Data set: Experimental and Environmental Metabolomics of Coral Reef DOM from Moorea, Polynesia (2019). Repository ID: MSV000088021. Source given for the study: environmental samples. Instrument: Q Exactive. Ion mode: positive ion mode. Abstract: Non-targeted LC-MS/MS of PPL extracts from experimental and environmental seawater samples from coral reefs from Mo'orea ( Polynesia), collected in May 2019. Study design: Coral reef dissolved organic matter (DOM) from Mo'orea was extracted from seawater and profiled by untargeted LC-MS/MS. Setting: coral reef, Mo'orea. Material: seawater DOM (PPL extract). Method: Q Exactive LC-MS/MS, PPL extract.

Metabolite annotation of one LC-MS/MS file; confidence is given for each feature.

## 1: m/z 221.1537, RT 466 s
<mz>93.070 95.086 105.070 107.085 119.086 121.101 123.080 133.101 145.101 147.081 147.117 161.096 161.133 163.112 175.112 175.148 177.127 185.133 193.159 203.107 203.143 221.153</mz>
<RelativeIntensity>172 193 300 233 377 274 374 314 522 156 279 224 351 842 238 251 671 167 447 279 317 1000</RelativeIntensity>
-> Composition C14H21O2+; not identified further.
Peak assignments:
  93.070 C7H9+
  95.086 C7H11+
  105.070 C8H9+
  107.085 C8H11+
  119.086 C9H11+
  121.101 C9H13+
  123.080 C8H11O+ (C6H10O lost)
  133.101 C10H13+ (C4H8O2 lost)
  145.101 C11H13+ (C3H8O2 lost)
  147.081 C10H11O+ (C4H10O lost)
  147.117 C11H15+ (C3H6O2 lost)
  161.096 C11H13O+ (C3H8O lost)
  161.133 C12H17+ (C2H4O2 lost)
  163.112 C11H15O+ (C3H6O lost)
  175.112 C12H15O+ (C2H6O lost)
  175.148 C13H19+ (CH2O2 lost)
  177.127 C12H17O+ (C2H4O lost)
  185.133 C14H17+ (2 H2O lost)
  193.159 C13H21O+ (CO lost)
  203.143 C14H19O+ (H2O lost)
  221.153 C14H21O2+ precursor

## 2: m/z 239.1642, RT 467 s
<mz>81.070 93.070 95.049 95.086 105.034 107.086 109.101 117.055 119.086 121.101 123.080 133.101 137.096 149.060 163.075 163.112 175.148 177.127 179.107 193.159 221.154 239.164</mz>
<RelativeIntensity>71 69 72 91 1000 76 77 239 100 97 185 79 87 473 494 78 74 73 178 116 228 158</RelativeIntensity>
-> Composition C14H23O3+; not identified further.
Peak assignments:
  81.070 C6H9+
  93.070 C7H9+
  95.049 C6H7O+
  95.086 C7H11+
  105.034 C7H5O+
  107.086 C8H11+
  109.101 C8H13+
  117.055 C5H9O3+
  119.086 C9H11+
  121.101 C9H13+
  123.080 C8H11O+
  133.101 C10H13+
  137.096 C9H13O+
  163.112 C11H15O+ (C3H8O2 lost)
  175.148 C13H19+ (CH2O2 + H2O lost)
  177.127 C12H17O+ (C2H6O2 lost)
  179.107 C11H15O2+ (C3H8O lost)
  193.159 C13H21O+ (CH2O2 lost)
  221.154 C14H21O2+ (H2O lost)
  239.164 C14H23O3+ precursor

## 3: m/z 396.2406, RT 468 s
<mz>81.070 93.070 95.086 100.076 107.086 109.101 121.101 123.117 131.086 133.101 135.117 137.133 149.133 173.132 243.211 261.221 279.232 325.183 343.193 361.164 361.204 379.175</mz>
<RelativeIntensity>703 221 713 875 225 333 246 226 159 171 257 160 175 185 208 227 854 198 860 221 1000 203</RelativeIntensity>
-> Composition C18H38NO6S+; not identified further.
Peak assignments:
  81.070 C6H9+
  93.070 C7H9+
  95.086 C7H11+
  107.086 C8H11+
  109.101 C8H13+
  121.101 C9H13+
  123.117 C9H15+
  131.086 C10H11+
  133.101 C10H13+
  135.117 C10H15+
  137.133 C10H17+
  149.133 C11H17+
  173.132 C13H17+
  325.183 C18H29O3S+ (H9NO3 lost)
  343.193 C18H31O4S+ (2 H2O + NH3 lost)
  361.204 C18H33O5S+ (H2O + NH3 lost)

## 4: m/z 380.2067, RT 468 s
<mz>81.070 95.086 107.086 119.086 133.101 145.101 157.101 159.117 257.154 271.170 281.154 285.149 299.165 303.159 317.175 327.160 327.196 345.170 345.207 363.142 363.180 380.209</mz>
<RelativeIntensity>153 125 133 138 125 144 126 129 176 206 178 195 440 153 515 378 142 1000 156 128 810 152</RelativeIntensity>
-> C20H30NO6+; most likely C20H26O6 as [M+NH4]+. No structure assigned.
Peak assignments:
  81.070 C6H9+
  95.086 C7H11+
  107.086 C8H11+
  119.086 C9H11+
  133.101 C10H13+
  145.101 C11H13+
  157.101 C12H13+
  159.117 C12H15+
  257.154 C17H21O2+
  271.170 C18H23O2+
  281.154 C19H21O2+ (CH9NO4 lost)
  285.149 C18H21O3+ (C2H9NO3 lost)
  299.165 C19H23O3+ (CH7NO3 lost)
  303.159 C18H23O4+ (C2H7NO2 lost)
  317.175 C19H25O4+ (CH5NO2 lost)
  327.160 C20H23O4+ (2 H2O + NH3 lost)
  345.170 C20H25O5+ (H2O + NH3 lost)
  363.180 C20H27O6+ (NH3 lost)
  380.209 C20H30NO6+ precursor

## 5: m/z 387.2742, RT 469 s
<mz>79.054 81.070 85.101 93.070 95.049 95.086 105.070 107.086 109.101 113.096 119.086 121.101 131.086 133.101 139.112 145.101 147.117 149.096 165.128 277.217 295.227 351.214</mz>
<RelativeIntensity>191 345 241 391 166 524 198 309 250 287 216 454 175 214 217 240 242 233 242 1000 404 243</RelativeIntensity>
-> Composition C21H39O6+; not identified further.
Peak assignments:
  79.054 C6H7+
  81.070 C6H9+
  85.101 C6H13+
  93.070 C7H9+
  95.049 C6H7O+
  95.086 C7H11+
  105.070 C8H9+
  107.086 C8H11+
  109.101 C8H13+
  113.096 C7H13O+
  119.086 C9H11+
  121.101 C9H13+
  131.086 C10H11+
  133.101 C10H13+
  139.112 C9H15O+
  145.101 C11H13+
  147.117 C11H15+
  149.096 C10H13O+
  165.128 C11H17O+
  277.217 C18H29O2+
  295.227 C18H31O3+ (C3H8O3 lost)

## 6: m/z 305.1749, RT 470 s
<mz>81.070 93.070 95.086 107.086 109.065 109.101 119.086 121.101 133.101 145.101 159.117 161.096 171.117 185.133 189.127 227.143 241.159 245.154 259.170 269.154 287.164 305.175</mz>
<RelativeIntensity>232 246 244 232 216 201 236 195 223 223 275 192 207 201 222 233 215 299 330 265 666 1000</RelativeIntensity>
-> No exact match. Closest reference: parthenolide, C=C1C(=O)OC2C1CCC(C)=CCCC1(C)OC21 ([M+H]+ 249.1485), shifted by +56.0262 (+C3H4O). 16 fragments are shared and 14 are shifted. Formula C18H24O4, [M+H]+. Treat the relationship as a lead only.
Peak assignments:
  81.070 C6H9+
  93.070 C7H9+
  95.086 C7H11+
  107.086 C8H11+
  109.065 C7H9O+
  109.101 C8H13+
  119.086 C9H11+
  121.101 C9H13+
  133.101 C10H13+
  145.101 C11H13+
  159.117 C12H15+
  161.096 C11H13O+
  171.117 C13H15+
  185.133 C14H17+
  189.127 C13H17O+
  227.143 C16H19O+ (C2H6O3 lost)
  241.159 C17H21O+ (CH2O2 + H2O lost)
  245.154 C16H21O2+ (C2H4O2 lost)
  259.170 C17H23O2+ (CH2O2 lost)
  269.154 C18H21O2+ (2 H2O lost)
  287.164 C18H23O3+ (H2O lost)
  305.175 C18H25O4+ precursor

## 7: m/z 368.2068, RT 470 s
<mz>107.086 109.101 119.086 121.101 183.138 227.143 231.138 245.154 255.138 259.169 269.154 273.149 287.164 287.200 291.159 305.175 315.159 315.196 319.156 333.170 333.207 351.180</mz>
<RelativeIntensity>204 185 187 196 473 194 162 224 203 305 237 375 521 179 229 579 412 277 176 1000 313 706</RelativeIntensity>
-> C19H30NO6+; most likely C19H26O6 as [M+NH4]+. No structure assigned.
Peak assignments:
  107.086 C8H11+
  109.101 C8H13+
  119.086 C9H11+
  121.101 C9H13+
  183.138 C11H19O2+
  227.143 C16H19O+
  231.138 C15H19O2+
  245.154 C16H21O2+
  255.138 C17H19O2+
  259.169 C17H23O2+
  269.154 C18H21O2+ (CH9NO4 lost)
  273.149 C17H21O3+ (C2H9NO3 lost)
  287.164 C18H23O3+ (CH7NO3 lost)
  291.159 C17H23O4+ (C2H7NO2 lost)
  305.175 C18H25O4+ (CH5NO2 lost)
  315.159 C19H23O4+ (2 H2O + NH3 lost)
  333.170 C19H25O5+ (H2O + NH3 lost)
  351.180 C19H27O6+ (NH3 lost)

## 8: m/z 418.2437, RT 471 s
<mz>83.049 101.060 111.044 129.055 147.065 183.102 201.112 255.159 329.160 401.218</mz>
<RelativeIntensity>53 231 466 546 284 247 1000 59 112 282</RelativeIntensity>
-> Composition C20H36NO8+; not identified further.
Peak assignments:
  83.049 C5H7O+
  101.060 C5H9O2+
  111.044 C6H7O2+
  129.055 C6H9O3+
  147.065 C6H11O4+
  183.102 C10H15O3+
  201.112 C10H17O4+
  255.159 C14H23O4+
  329.160 C16H25O7+ (C4H11NO lost)
  401.218 C20H33O8+ (NH3 lost)

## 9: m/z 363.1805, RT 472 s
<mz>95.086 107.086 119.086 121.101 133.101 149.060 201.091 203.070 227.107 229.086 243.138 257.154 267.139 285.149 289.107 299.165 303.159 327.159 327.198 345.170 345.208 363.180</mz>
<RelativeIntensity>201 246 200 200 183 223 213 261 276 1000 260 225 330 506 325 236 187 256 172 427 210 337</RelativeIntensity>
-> Composition C20H27O6+; not identified further.
Peak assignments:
  95.086 C7H11+
  107.086 C8H11+
  119.086 C9H11+
  121.101 C9H13+
  133.101 C10H13+
  149.060 C9H9O2+
  201.091 C13H13O2+
  203.070 C12H11O3+
  227.107 C15H15O2+
  229.086 C14H13O3+
  243.138 C16H19O2+
  257.154 C17H21O2+
  267.139 C18H19O2+ (C2H8O4 lost)
  285.149 C18H21O3+ (C2H6O3 lost)
  289.107 C16H17O5+ (C4H10O lost)
  299.165 C19H23O3+ (CH2O2 + H2O lost)
  303.159 C18H23O4+ (C2H4O2 lost)
  327.159 C20H23O4+ (2 H2O lost)
  345.170 C20H25O5+ (H2O lost)
  363.180 C20H27O6+ precursor

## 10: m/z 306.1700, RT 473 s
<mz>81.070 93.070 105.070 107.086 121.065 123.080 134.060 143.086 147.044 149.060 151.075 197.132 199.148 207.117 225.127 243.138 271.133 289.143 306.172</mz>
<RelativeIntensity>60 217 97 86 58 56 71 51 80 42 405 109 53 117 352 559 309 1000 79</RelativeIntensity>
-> C17H24NO4+; most likely C17H20O4 as [M+NH4]+. No structure assigned.
Peak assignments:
  81.070 C6H9+
  93.070 C7H9+
  105.070 C8H9+
  107.086 C8H11+
  121.065 C8H9O+
  123.080 C8H11O+
  143.086 C11H11+
  147.044 C9H7O2+
  149.060 C9H9O2+
  151.075 C9H11O2+
  197.132 C15H17+
  199.148 C15H19+
  207.117 C16H15+ (CH9NO4 lost)
  225.127 C16H17O+ (CH7NO3 lost)
  243.138 C16H19O2+ (CH5NO2 lost)
  271.133 C17H19O3+ (H2O + NH3 lost)
  289.143 C17H21O4+ (NH3 lost)
  306.172 C17H24NO4+ precursor

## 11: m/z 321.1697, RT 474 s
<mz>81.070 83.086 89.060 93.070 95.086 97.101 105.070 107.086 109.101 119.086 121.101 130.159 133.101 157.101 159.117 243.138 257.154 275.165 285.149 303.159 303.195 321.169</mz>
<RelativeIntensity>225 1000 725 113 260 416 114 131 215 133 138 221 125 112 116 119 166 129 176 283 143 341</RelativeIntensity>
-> C18H25O5+; most likely C18H24O5 as [M+H]+. No structure assigned.
Peak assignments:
  81.070 C6H9+
  83.086 C6H11+
  93.070 C7H9+
  95.086 C7H11+
  97.101 C7H13+
  105.070 C8H9+
  107.086 C8H11+
  109.101 C8H13+
  119.086 C9H11+
  121.101 C9H13+
  133.101 C10H13+
  157.101 C12H13+
  159.117 C12H15+
  243.138 C16H19O2+ (C2H6O3 lost)
  257.154 C17H21O2+ (CH2O2 + H2O lost)
  275.165 C17H23O3+ (CH2O2 lost)
  285.149 C18H21O3+ (2 H2O lost)
  303.159 C18H23O4+ (H2O lost)
  321.169 C18H25O5+ precursor

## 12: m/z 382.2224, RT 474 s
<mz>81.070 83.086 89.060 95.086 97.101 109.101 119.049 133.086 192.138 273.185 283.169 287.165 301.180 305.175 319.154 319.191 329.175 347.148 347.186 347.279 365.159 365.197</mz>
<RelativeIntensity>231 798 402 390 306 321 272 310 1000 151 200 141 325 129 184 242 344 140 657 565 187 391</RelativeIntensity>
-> Composition C20H32NO6+; not identified further.
Peak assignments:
  81.070 C6H9+
  83.086 C6H11+
  89.060 C4H9O2+
  95.086 C7H11+
  97.101 C7H13+
  109.101 C8H13+
  119.049 C8H7O+
  133.086 C6H13O3+
  192.138 C12H18NO+
  273.185 C18H25O2+
  283.169 C19H23O2+ (CH9NO4 lost)
  287.165 C18H23O3+ (C2H9NO3 lost)
  301.180 C19H25O3+ (CH7NO3 lost)
  305.175 C18H25O4+ (C2H7NO2 lost)
  319.154 C18H23O5+ (C2H9NO lost)
  319.191 C19H27O4+ (CH5NO2 lost)
  329.175 C20H25O4+ (2 H2O + NH3 lost)
  347.186 C20H27O5+ (H2O + NH3 lost)
  365.197 C20H29O6+ (NH3 lost)

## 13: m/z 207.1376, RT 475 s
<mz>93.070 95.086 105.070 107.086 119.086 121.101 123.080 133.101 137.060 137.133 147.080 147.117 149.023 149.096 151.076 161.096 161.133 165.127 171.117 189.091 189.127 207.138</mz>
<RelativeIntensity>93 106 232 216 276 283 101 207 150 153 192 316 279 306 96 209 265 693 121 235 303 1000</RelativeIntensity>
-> Composition C13H19O2+; not identified further.
Ranked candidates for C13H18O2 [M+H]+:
  4-Oxo-b-ionone, CC(=O)C=CC1=C(C)C(=O)CCC1(C)C 0.11
  3,5,5-trimethyl-4-[(E)-3-oxobut-1-enyl]cyclohex-2-en-1-one, CC(=O)C=CC1C(C)=CC(=O)CC1(C)C 0.06
  something else 0.83
Peak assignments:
  93.070 C7H9+
  95.086 C7H11+
  105.070 C8H9+
  107.086 C8H11+
  119.086 C9H11+ (C4H8O2 lost)
  121.101 C9H13+ (C4H6O2 lost)
  123.080 C8H11O+ (C5H8O lost)
  133.101 C10H13+ (C3H6O2 lost)
  137.060 C8H9O2+ (C5H10 lost)
  137.133 C10H17+ (C3H2O2 lost)
  147.080 C10H11O+ (C3H8O lost)
  147.117 C11H15+ (C2H4O2 lost)
  149.096 C10H13O+ (C3H6O lost)
  151.076 C9H11O2+ (C4H8 lost)
  161.096 C11H13O+ (C2H6O lost)
  161.133 C12H17+ (CH2O2 lost)
  165.127 C11H17O+ (C2H2O lost)
  171.117 C13H15+ (2 H2O lost)
  189.127 C13H17O+ (H2O lost)
  207.138 C13H19O2+ precursor

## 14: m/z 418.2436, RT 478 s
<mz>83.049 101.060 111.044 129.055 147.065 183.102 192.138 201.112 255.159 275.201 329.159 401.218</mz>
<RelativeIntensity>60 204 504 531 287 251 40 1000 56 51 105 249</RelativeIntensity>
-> Composition C20H36NO8+; not identified further.
Peak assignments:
  83.049 C5H7O+
  101.060 C5H9O2+
  111.044 C6H7O2+
  129.055 C6H9O3+
  147.065 C6H11O4+
  183.102 C10H15O3+
  192.138 C12H18NO+
  201.112 C10H17O4+
  255.159 C14H23O4+
  275.201 C18H27O2+
  401.218 C20H33O8+ (NH3 lost)

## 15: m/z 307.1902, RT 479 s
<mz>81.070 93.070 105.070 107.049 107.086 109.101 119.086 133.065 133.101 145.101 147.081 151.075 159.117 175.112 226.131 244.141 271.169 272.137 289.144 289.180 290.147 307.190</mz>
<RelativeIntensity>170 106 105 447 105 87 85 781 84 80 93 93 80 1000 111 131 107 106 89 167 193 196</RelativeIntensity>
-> Composition C18H27O4+; not identified further.
Peak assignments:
  81.070 C6H9+
  93.070 C7H9+
  105.070 C8H9+
  107.049 C7H7O+
  107.086 C8H11+
  109.101 C8H13+
  119.086 C9H11+
  133.065 C9H9O+
  133.101 C10H13+
  145.101 C11H13+
  147.081 C10H11O+
  151.075 C9H11O2+
  159.117 C12H15+
  175.112 C12H15O+
  271.169 C18H23O2+ (2 H2O lost)
  289.180 C18H25O3+ (H2O lost)
  307.190 C18H27O4+ precursor

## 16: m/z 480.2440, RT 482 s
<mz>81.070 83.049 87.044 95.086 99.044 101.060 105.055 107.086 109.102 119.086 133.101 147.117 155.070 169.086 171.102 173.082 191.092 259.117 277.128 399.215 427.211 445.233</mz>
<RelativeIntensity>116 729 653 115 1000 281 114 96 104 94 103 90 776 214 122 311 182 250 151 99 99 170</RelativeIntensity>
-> C21H38NO11+; most likely C21H34O11 as [M+NH4]+. No structure assigned.
Peak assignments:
  81.070 C6H9+
  83.049 C5H7O+
  87.044 C4H7O2+
  95.086 C7H11+
  99.044 C5H7O2+
  101.060 C5H9O2+
  105.055 C4H9O3+
  107.086 C8H11+
  109.102 C8H13+
  119.086 C9H11+
  133.101 C10H13+
  147.117 C11H15+
  155.070 C8H11O3+
  169.086 C9H13O3+
  171.102 C9H15O3+
  173.082 C8H13O4+
  191.092 C8H15O5+
  259.117 C12H19O6+
  277.128 C12H21O7+

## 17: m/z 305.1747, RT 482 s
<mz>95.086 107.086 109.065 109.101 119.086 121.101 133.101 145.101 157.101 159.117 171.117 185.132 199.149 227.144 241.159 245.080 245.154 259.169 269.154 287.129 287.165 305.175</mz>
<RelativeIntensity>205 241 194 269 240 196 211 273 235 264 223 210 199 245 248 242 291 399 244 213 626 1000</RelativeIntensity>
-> Level 3: related to the [M+H]+ ion of parthenolide, C=C1C(=O)OC2C1CCC(C)=CCCC1(C)OC21, with +C3H4O (+56.0262 Da). 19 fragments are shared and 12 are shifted. Likely C18H24O4, observed as [M+H]+. The link is tentative.
Peak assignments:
  95.086 C7H11+
  107.086 C8H11+
  109.065 C7H9O+
  109.101 C8H13+
  119.086 C9H11+
  121.101 C9H13+
  133.101 C10H13+
  145.101 C11H13+
  157.101 C12H13+
  159.117 C12H15+
  171.117 C13H15+
  185.132 C14H17+
  227.144 C16H19O+ (C2H6O3 lost)
  241.159 C17H21O+ (CH2O2 + H2O lost)
  245.154 C16H21O2+ (C2H4O2 lost)
  259.169 C17H23O2+ (CH2O2 lost)
  269.154 C18H21O2+ (2 H2O lost)
  287.165 C18H23O3+ (H2O lost)
  305.175 C18H25O4+ precursor

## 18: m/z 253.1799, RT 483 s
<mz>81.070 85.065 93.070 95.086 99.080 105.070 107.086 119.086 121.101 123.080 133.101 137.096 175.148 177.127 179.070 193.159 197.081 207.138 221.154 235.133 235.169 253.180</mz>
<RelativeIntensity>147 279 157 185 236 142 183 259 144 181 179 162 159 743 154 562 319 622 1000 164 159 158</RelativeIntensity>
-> Composition C15H25O3+; not identified further.
Peak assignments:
  81.070 C6H9+
  85.065 C5H9O+
  93.070 C7H9+
  95.086 C7H11+
  99.080 C6H11O+
  105.070 C8H9+
  107.086 C8H11+
  119.086 C9H11+
  121.101 C9H13+
  123.080 C8H11O+
  133.101 C10H13+
  137.096 C9H13O+
  175.148 C13H19+ (C2H6O3 lost)
  177.127 C12H17O+ (C3H8O2 lost)
  193.159 C13H21O+ (C2H4O2 lost)
  207.138 C13H19O2+ (C2H6O lost)
  221.154 C14H21O2+ (CH4O lost)
  235.169 C15H23O2+ (H2O lost)
  253.180 C15H25O3+ precursor

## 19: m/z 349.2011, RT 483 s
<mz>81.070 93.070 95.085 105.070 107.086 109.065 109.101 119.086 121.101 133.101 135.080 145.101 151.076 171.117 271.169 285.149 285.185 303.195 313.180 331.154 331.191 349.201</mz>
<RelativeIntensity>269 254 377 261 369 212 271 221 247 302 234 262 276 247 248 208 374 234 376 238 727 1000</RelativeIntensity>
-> Composition C20H29O5+; not identified further.
Peak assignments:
  81.070 C6H9+
  93.070 C7H9+
  95.085 C7H11+
  105.070 C8H9+
  107.086 C8H11+
  109.065 C7H9O+
  109.101 C8H13+
  119.086 C9H11+
  121.101 C9H13+
  133.101 C10H13+
  135.080 C9H11O+
  145.101 C11H13+
  151.076 C9H11O2+
  171.117 C13H15+
  271.169 C18H23O2+ (C2H6O3 lost)
  285.149 C18H21O3+ (C2H8O2 lost)
  285.185 C19H25O2+ (CH2O2 + H2O lost)
  303.195 C19H27O3+ (CH2O2 lost)
  313.180 C20H25O3+ (2 H2O lost)
  331.191 C20H27O4+ (H2O lost)
  349.201 C20H29O5+ precursor

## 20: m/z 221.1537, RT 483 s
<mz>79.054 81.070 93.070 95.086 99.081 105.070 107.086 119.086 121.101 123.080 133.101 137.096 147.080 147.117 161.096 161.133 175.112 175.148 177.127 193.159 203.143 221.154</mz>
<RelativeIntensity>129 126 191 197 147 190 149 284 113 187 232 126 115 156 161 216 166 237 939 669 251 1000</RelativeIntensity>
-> Composition C14H21O2+; not identified further.
Peak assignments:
  79.054 C6H7+
  81.070 C6H9+
  93.070 C7H9+
  95.086 C7H11+
  99.081 C6H11O+
  105.070 C8H9+
  107.086 C8H11+
  119.086 C9H11+
  121.101 C9H13+
  123.080 C8H11O+ (C6H10O lost)
  133.101 C10H13+ (C4H8O2 lost)
  137.096 C9H13O+ (C5H8O lost)
  147.080 C10H11O+ (C4H10O lost)
  147.117 C11H15+ (C3H6O2 lost)
  161.096 C11H13O+ (C3H8O lost)
  161.133 C12H17+ (C2H4O2 lost)
  175.112 C12H15O+ (C2H6O lost)
  175.148 C13H19+ (CH2O2 lost)
  177.127 C12H17O+ (C2H4O lost)
  193.159 C13H21O+ (CO lost)
  203.143 C14H19O+ (H2O lost)
  221.154 C14H21O2+ precursor

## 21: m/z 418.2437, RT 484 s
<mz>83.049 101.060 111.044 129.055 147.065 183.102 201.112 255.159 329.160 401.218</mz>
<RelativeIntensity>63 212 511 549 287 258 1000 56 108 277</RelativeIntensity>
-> Composition C20H36NO8+; not identified further.
Peak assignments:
  83.049 C5H7O+
  101.060 C5H9O2+
  111.044 C6H7O2+
  129.055 C6H9O3+
  147.065 C6H11O4+
  183.102 C10H15O3+
  201.112 C10H17O4+
  255.159 C14H23O4+
  329.160 C16H25O7+ (C4H11NO lost)
  401.218 C20H33O8+ (NH3 lost)

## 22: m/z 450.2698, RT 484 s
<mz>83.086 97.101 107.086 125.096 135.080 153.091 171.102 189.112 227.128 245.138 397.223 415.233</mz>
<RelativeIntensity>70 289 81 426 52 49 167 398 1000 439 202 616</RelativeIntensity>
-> Tentative composition C21H40NO9+.
Peak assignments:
  83.086 C6H11+
  97.101 C7H13+
  107.086 C8H11+
  125.096 C8H13O+
  135.080 C9H11O+
  153.091 C9H13O2+
  171.102 C9H15O3+
  189.112 C9H17O4+
  227.128 C12H19O4+
  245.138 C12H21O5+
  397.223 C21H33O7+ (2 H2O + NH3 lost)
  415.233 C21H35O8+ (H2O + NH3 lost)

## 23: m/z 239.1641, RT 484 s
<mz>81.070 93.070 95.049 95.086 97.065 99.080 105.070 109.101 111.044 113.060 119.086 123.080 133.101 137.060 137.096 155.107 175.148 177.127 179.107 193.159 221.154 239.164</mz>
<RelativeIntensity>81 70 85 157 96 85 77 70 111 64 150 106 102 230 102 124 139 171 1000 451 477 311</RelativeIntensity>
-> Composition C14H23O3+; not identified further.
Peak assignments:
  81.070 C6H9+
  93.070 C7H9+
  95.049 C6H7O+
  95.086 C7H11+
  97.065 C6H9O+
  99.080 C6H11O+
  105.070 C8H9+
  109.101 C8H13+
  111.044 C6H7O2+
  113.060 C6H9O2+
  119.086 C9H11+
  123.080 C8H11O+
  133.101 C10H13+
  137.060 C8H9O2+
  137.096 C9H13O+
  155.107 C9H15O2+ (C5H8O lost)
  175.148 C13H19+ (CH2O2 + H2O lost)
  177.127 C12H17O+ (C2H6O2 lost)
  179.107 C11H15O2+ (C3H8O lost)
  193.159 C13H21O+ (CH2O2 lost)
  221.154 C14H21O2+ (H2O lost)
  239.164 C14H23O3+ precursor

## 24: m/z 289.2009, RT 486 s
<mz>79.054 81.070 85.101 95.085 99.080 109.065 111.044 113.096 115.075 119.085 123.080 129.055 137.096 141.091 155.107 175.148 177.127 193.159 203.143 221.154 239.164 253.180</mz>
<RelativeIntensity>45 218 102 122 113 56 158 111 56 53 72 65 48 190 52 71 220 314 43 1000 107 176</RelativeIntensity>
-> C15H29O5+; most likely C15H28O5 as [M+H]+. No structure assigned.
Peak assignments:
  79.054 C6H7+
  81.070 C6H9+
  85.101 C6H13+
  95.085 C7H11+
  99.080 C6H11O+
  109.065 C7H9O+
  111.044 C6H7O2+
  113.096 C7H13O+
  115.075 C6H11O2+
  119.085 C9H11+
  123.080 C8H11O+
  129.055 C6H9O3+
  137.096 C9H13O+
  141.091 C8H13O2+
  155.107 C9H15O2+
  175.148 C13H19+
  177.127 C12H17O+
  193.159 C13H21O+ (C2H8O4 lost)
  203.143 C14H19O+ (CH10O4 lost)
  221.154 C14H21O2+ (CH8O3 lost)
  239.164 C14H23O3+ (CH6O2 lost)
  253.180 C15H25O3+ (2 H2O lost)

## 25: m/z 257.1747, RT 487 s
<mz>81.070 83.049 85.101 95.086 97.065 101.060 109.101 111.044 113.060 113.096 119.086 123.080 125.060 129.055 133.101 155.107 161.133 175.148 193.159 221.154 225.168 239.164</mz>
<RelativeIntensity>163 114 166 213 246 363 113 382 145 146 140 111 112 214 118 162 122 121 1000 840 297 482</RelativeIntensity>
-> Composition C14H25O4+; not identified further.
Peak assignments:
  81.070 C6H9+
  83.049 C5H7O+
  85.101 C6H13+
  95.086 C7H11+
  97.065 C6H9O+
  101.060 C5H9O2+
  109.101 C8H13+
  111.044 C6H7O2+
  113.060 C6H9O2+
  113.096 C7H13O+
  119.086 C9H11+
  123.080 C8H11O+
  125.060 C7H9O2+
  129.055 C6H9O3+
  133.101 C10H13+
  155.107 C9H15O2+
  161.133 C12H17+ (C2H8O4 lost)
  175.148 C13H19+ (CH6O4 lost)
  193.159 C13H21O+ (CH2O2 + H2O lost)
  221.154 C14H21O2+ (2 H2O lost)
  239.164 C14H23O3+ (H2O lost)
